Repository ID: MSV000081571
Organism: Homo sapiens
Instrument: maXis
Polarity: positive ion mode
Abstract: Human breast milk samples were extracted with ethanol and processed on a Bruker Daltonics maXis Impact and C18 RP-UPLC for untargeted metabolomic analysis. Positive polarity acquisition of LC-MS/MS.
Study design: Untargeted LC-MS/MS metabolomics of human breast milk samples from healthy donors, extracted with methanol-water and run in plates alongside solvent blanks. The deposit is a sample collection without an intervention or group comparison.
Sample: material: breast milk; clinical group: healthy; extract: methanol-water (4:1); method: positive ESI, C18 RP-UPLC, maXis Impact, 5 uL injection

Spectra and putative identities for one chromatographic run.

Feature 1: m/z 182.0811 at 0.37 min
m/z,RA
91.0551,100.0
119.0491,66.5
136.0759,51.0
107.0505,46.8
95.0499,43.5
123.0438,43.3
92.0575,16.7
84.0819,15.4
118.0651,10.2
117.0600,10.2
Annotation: Formula C9H11NO3, ion [M+H]+. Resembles Tyrosine (NC(Cc1ccc(O)cc1)C(=O)O) but not peak for peak; possibly an isomer. The isomer 3-Hydroxyphenylalanine (NC(Cc1cccc(O)c1)C(=O)O) fits about as well.
Peaks:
- 91.0551 C7H7+ (C2H5NO3 lost)
- 95.0499 C6H7O+ (C3H5NO2 lost)
- 119.0491 C8H7O+ (CH5NO2 lost)
- 123.0438 C7H7O2+ (C2H5NO lost)
- 136.0759 C8H10NO+ (CH2O2 lost)

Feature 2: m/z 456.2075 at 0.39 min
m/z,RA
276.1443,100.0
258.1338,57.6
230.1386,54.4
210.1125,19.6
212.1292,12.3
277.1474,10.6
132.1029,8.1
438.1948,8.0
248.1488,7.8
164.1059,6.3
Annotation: C18H34NO12+; most likely C18H33NO12 as [M+H]+. No structure assigned. (p = 0.98).
Peaks:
- 132.1029 C6H14NO2+
- 210.1125 C11H16NO3+
- 212.1292 C11H18NO3+
- 230.1386 C11H20NO4+
- 248.1488 C11H22NO5+
- 258.1338 C12H20NO5+
- 276.1443 C12H22NO6+
Ranked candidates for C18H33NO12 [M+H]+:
- CC(C)CC(NCC1(O)OCC(O)C(OC2OC(CO)C(O)C(O)C2O)C1O)C(=O)O 23%
- CC(C)CC(NCC1(O)OC(CO)C(OC2OC(CO)C(O)C(O)C2O)C1O)C(=O)O 13%
- other 64%

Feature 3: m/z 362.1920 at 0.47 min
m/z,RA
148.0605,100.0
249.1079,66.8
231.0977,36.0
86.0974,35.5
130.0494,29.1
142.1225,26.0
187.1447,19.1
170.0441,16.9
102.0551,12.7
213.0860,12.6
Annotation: C15H28N3O7+; most likely C15H27N3O7 as [M+H]+. No structure assigned. Likely class: Polypeptides. (p = 0.98).
Peaks:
- 86.0974 C5H12N+
- 102.0551 C4H8NO2+
- 130.0494 C5H8NO3+
- 142.1225 C8H16NO+
- 148.0605 C5H10NO4+
- 170.0441 C7H8NO4+
- 187.1447 C9H19N2O2+
- 213.0860 C9H13N2O4+
- 231.0977 C9H15N2O5+
- 249.1079 C9H17N2O6+

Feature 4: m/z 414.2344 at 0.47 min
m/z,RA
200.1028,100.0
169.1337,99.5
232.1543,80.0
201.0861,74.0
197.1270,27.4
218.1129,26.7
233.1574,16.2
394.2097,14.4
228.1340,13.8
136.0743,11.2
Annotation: C18H32N5O6+; most likely C18H31N5O6 as [M+H]+. No structure assigned. Likely class: Polypeptides. (p = 0.96).
Peaks:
- 136.0743 C6H8N4+•
- 169.1337 C9H17N2O+
- 197.1270 C8H15N5O+•
- 200.1028 C8H14N3O3+
- 201.0861 C8H13N2O4+
- 218.1129 C8H16N3O4+
- 228.1340 C10H18N3O3+
- 232.1543 C11H22NO4+
Ranked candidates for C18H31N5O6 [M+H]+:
- CC(NC(=O)C(CCC(N)=O)NC(=O)C(NC(=O)C1CCCN1)C(C)C)C(=O)O (in silico) 21%
- other 79%

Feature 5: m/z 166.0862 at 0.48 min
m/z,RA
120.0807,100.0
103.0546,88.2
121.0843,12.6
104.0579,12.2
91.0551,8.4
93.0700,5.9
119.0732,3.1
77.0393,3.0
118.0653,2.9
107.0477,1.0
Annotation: Composition C9H12NO2+; not identified further. (p = 1.00).
Peaks:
- 91.0551 C7H7+ (C2H5NO2 lost)
- 93.0700 C7H9+ (C2H3NO2 lost)
- 103.0546 C8H7+ (CH5NO2 lost)
- 120.0807 C8H10N+ (CH2O2 lost)

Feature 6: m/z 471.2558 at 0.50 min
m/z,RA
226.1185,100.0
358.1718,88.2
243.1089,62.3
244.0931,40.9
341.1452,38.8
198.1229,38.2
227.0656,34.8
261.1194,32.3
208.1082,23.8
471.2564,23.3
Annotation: C20H35N6O7+; most likely C20H34N6O7 as [M+H]+. No structure assigned. Likely class: Polypeptides. (p = 0.94).
Peaks:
- 198.1229 C9H16N3O2+
- 208.1082 C10H14N3O2+
- 226.1185 C10H16N3O3+
- 227.0656 C9H11N2O5+
- 243.1089 C9H15N4O4+
- 244.0931 C9H14N3O5+
- 261.1194 C9H17N4O5+
- 341.1452 C14H21N4O6+
- 358.1718 C14H24N5O6+
- 471.2564 precursor

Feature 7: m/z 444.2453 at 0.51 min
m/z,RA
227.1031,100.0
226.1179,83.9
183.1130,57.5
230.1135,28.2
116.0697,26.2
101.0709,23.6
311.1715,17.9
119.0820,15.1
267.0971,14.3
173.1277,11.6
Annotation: C19H34N5O7+; most likely C19H33N5O7 as [M+H]+. No structure assigned. (p = 0.97).
Peaks:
- 101.0709 C4H9N2O+
- 119.0820 C4H11N2O2+
- 173.1277 C8H17N2O2+
- 183.1130 C9H15N2O2+
- 226.1179 C10H16N3O3+
- 227.1031 C10H15N2O4+
- 230.1135 C9H16N3O4+
- 267.0971 C12H15N2O5+
- 311.1715 C14H23N4O4+
Ranked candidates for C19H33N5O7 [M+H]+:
- CC(C)C(N)C(=O)NC(C(=O)NC(CCC(N)=O)C(=O)N1CCCC1C(=O)O)C(C)O (in silico) 14%
- other 86%

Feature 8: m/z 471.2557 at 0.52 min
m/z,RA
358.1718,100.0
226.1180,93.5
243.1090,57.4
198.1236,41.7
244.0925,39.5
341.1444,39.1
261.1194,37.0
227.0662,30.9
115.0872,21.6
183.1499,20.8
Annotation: C20H35N6O7+; most likely C20H34N6O7 as [M+H]+. No structure assigned. Likely class: Polypeptides. (p = 0.94).
Peaks:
- 115.0872 C5H11N2O+
- 183.1499 C10H19N2O+
- 198.1236 C9H16N3O2+
- 226.1180 C10H16N3O3+
- 227.0662 C9H11N2O5+
- 243.1090 C9H15N4O4+
- 244.0925 C9H14N3O5+
- 261.1194 C9H17N4O5+
- 341.1444 C14H21N4O6+
- 358.1718 C14H24N5O6+
